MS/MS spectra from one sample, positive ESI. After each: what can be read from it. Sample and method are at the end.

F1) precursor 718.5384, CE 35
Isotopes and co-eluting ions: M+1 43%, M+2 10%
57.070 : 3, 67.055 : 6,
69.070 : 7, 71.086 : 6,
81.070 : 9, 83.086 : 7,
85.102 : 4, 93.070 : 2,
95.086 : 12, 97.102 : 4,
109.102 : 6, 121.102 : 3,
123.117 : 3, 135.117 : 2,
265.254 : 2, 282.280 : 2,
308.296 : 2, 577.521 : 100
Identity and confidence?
phosphatidylethanolamine; PE 34:1; C39H76NO8P; [M+H]+. tR 10.6 min.
Peak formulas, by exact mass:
- 577.521 C37H69O4+ (loss of C2H8NO4P)
- 109.102 C8H13+
- 97.102 C7H13+
- 95.086 C7H11+
- 85.102 C6H13+
- 83.086 C6H11+
- 81.070 C6H9+
- 71.086 C5H11+
- 69.070 C5H9+
- 67.055 C5H7+

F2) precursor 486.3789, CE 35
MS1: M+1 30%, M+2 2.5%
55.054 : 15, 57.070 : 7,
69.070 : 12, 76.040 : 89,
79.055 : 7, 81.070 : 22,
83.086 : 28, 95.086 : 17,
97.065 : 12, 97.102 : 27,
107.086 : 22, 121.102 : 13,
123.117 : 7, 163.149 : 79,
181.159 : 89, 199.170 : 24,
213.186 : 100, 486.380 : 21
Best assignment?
Formula only (level 4): ion C27H52NO6+; adduct uncertain. tR 10.6 min.
Peak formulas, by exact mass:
- 486.380 precursor
- 213.186 C13H25O2+
- 199.170 C12H23O2+
- 181.159 C12H21O+
- 163.149 C12H19+
- 123.117 C9H15+
- 121.102 C9H13+
- 107.086 C8H11+
- 97.102 C7H13+
- 97.065 C6H9O+
- 95.086 C7H11+
- 83.086 C6H11+
- 81.070 C6H9+
- 79.055 C6H7+
- 76.040 C2H6NO2+
- 69.070 C5H9+
- 57.070 C4H9+
- 55.054 C4H7+

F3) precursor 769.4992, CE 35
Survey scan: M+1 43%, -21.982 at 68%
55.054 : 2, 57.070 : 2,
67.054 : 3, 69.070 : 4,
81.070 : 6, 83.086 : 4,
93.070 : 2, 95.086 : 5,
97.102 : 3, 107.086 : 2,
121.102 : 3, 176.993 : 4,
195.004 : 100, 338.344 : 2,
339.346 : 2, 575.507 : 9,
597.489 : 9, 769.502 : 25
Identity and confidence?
C40H75NaO10P+; most likely C40H75O10P as [M+Na]+. No structure assigned. (p = 0.98). tR 10.6 min.
Peak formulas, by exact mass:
- 769.502 precursor
- 575.507 C37H67O4+ (loss of C3H8NaO6P)
- 195.004 C3H9NaO6P+
- 176.993 C3H7NaO5P+
- 95.086 C7H11+
- 83.086 C6H11+
- 81.070 C6H9+
- 69.070 C5H9+

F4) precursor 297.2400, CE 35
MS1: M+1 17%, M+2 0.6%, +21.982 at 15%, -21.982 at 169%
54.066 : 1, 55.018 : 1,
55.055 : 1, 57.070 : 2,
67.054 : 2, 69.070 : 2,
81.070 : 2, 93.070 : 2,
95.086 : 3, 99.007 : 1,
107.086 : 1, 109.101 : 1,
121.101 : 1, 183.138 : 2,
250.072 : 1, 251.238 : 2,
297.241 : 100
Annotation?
C16H34NaO3+; most likely C16H34O3 as [M+Na]+. No structure assigned. This ion alone may not settle the call. (p = 0.92). tR 10.6 min.
Peak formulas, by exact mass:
- 297.241 precursor
- 121.101 C9H13+ (loss of C7H21NaO3)
- 109.101 C8H13+ (loss of C8H21NaO3)
- 107.086 C8H11+ (loss of C8H23NaO3)
- 95.086 C7H11+
- 93.070 C7H9+
- 81.070 C6H9+
- 69.070 C5H9+
- 67.054 C5H7+
- 57.070 C4H9+
- 55.055 C4H7+
- 55.018 C3H3O+

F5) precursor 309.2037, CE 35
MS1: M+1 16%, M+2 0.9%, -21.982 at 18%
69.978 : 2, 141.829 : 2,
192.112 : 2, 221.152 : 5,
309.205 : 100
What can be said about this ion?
The ion is C16H30NaO4+. (p = 0.92). tR 10.6 min.
Peak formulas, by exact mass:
- 309.205 precursor
- 221.152 C12H22NaO2+ (loss of C4H8O2)
Candidates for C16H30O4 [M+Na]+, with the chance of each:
- 2,2,4-Trimethyl-1,3-pentadienol diisobutyrate, CC(C)C(=O)OCC(C)(C)C(OC(=O)C(C)C)C(C)C: 30%
- 2,4,4-trimethylpentane-1,3-diyl bis(2-methylpropanoate), CC(C)C(=O)OCC(C)C(OC(=O)C(C)C)C(C)(C)C: 8%
- other: 62%

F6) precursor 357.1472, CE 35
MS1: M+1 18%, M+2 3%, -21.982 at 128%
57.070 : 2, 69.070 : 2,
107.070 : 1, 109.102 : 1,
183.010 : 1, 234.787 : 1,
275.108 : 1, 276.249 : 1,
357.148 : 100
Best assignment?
The ion is C24H21O3+. May be an in-source fragment. (p = 0.94). tR 10.6 min.
Peak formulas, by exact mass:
- 357.148 precursor
- 275.108 C19H15O2+ (loss of C5H6O)
- 109.102 C8H13+
- 107.070 C4H11O3+
- 69.070 C5H9+
- 57.070 C4H9+

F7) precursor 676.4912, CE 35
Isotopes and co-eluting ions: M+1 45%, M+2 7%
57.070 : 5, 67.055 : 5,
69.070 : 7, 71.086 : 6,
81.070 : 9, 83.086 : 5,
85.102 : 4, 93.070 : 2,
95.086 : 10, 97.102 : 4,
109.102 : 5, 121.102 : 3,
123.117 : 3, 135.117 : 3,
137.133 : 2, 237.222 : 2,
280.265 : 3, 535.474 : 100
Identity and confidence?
phosphatidylethanolamine; PE 31:1; C36H70NO8P; [M+H]+. tR 10.7 min.
Peak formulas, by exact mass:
- 535.474 C34H63O4+ (loss of C2H8NO4P)
- 109.102 C8H13+
- 95.086 C7H11+
- 83.086 C6H11+
- 81.070 C6H9+
- 71.086 C5H11+
- 69.070 C5H9+
- 67.055 C5H7+
- 57.070 C4H9+

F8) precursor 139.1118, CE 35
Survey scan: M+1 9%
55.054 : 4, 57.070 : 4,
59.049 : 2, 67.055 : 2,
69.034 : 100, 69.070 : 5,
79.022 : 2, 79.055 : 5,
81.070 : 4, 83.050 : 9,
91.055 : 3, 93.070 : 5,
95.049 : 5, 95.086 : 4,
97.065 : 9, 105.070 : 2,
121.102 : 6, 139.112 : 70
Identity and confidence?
C9H14O, seen as [M+H]+. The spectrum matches Isophorone, CC1=CC(=O)CC(C)(C)C1 (MSI level 2). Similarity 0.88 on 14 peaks. tR 10.7 min.
Peak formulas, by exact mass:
- 139.112 precursor
- 121.102 C9H13+ (loss of H2O)
- 105.070 C8H9+ (loss of CH6O)
- 97.065 C6H9O+ (loss of C3H6)
- 95.086 C7H11+ (loss of C2H4O)
- 95.049 C6H7O+ (loss of C3H8)
- 93.070 C7H9+ (loss of C2H6O)
- 91.055 C7H7+ (loss of C2H8O)
- 83.050 C5H7O+ (loss of C4H8)
- 81.070 C6H9+ (loss of C3H6O)
- 79.055 C6H7+ (loss of C3H8O)
- 69.034 C4H5O+ (loss of C5H10)
- 67.055 C5H7+ (loss of C4H8O)
- 55.054 C4H7+ (loss of C5H8O)

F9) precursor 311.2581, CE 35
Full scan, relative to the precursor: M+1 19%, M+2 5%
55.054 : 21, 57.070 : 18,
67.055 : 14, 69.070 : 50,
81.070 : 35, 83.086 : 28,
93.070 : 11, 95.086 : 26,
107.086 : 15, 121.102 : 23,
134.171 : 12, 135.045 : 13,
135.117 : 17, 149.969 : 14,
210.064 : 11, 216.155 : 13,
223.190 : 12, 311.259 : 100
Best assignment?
The ion is C19H35O3+. May be an in-source fragment. (p = 1.00). tR 10.7 min.
Peak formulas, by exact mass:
- 311.259 precursor
- 135.117 C10H15+ (loss of C9H20O3)
- 121.102 C9H13+ (loss of C10H22O3)
- 107.086 C8H11+
- 95.086 C7H11+
- 93.070 C7H9+
- 83.086 C6H11+
- 81.070 C6H9+
- 69.070 C5H9+
- 67.055 C5H7+
- 57.070 C4H9+
- 55.054 C4H7+

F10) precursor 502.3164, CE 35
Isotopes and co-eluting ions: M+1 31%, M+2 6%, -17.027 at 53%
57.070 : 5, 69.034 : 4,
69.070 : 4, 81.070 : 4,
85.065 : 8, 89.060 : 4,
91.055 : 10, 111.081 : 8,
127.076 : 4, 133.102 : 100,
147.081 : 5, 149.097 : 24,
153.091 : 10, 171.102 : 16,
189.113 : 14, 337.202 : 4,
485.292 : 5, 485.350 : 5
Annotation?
Level 3: C29H40O6 | [M+NH4]+ | CCCc1ccc(C2OC(C(O)CO)C3OC(c4ccc(CCC)cc4)OC(CCC)C3O2)cc1 or isomer. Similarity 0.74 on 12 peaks. tR 10.9 min.
Peak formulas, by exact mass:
- 485.292 C29H41O6+ (loss of NH3)
- 189.113 C9H17O4+
- 171.102 C9H15O3+
- 153.091 C9H13O2+
- 149.097 C10H13O+
- 147.081 C10H11O+
- 133.102 C10H13+
- 91.055 C7H7+
- 85.065 C5H9O+

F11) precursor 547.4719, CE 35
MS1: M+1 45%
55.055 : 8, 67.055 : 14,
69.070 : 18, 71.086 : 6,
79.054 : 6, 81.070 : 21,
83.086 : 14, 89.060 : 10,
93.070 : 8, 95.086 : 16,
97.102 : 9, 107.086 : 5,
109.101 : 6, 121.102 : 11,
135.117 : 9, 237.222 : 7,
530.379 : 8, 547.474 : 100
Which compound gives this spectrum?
The ion is C35H63O4+. Likely class: Glycerolipids. (p = 0.99). tR 10.9 min.
Peak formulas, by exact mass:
- 547.474 precursor
- 237.222 C16H29O+
- 135.117 C10H15+
- 121.102 C9H13+
- 109.101 C8H13+
- 107.086 C8H11+
- 97.102 C7H13+
- 95.086 C7H11+
- 93.070 C7H9+
- 83.086 C6H11+
- 81.070 C6H9+
- 79.054 C6H7+
- 71.086 C5H11+
- 69.070 C5H9+
- 67.055 C5H7+
- 55.055 C4H7+

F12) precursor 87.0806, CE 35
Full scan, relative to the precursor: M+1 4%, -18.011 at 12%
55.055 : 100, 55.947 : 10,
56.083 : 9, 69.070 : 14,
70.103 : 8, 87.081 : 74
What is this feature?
C5H11O+; most likely C5H10O as [M+H]+. No structure assigned. Likely class: Organooxygen compounds. (p = 0.96). tR 10.9 min.
Peak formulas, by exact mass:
- 87.081 precursor
- 69.070 C5H9+ (loss of H2O)
- 55.055 C4H7+ (loss of CH4O)
Candidates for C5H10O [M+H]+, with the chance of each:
- Isovaleraldehyde, CC(C)CC=O: 17%
- 2-methylbutanal, CCC(C)C=O: 9%
- 2-methyl-3-buten-2-ol, C=CC(C)(C)O: 6%
- 2-penten-1-ol, CCC=CCO: 4%
- other: 64%

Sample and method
Species: Vibrio cholerae
Instrument: Thermo Fusion Orbitrap
This injection: method: rp pos; material: bacterial cells; strain: N16961 background; sample source: Bacterial origin; factor: mutanat
Data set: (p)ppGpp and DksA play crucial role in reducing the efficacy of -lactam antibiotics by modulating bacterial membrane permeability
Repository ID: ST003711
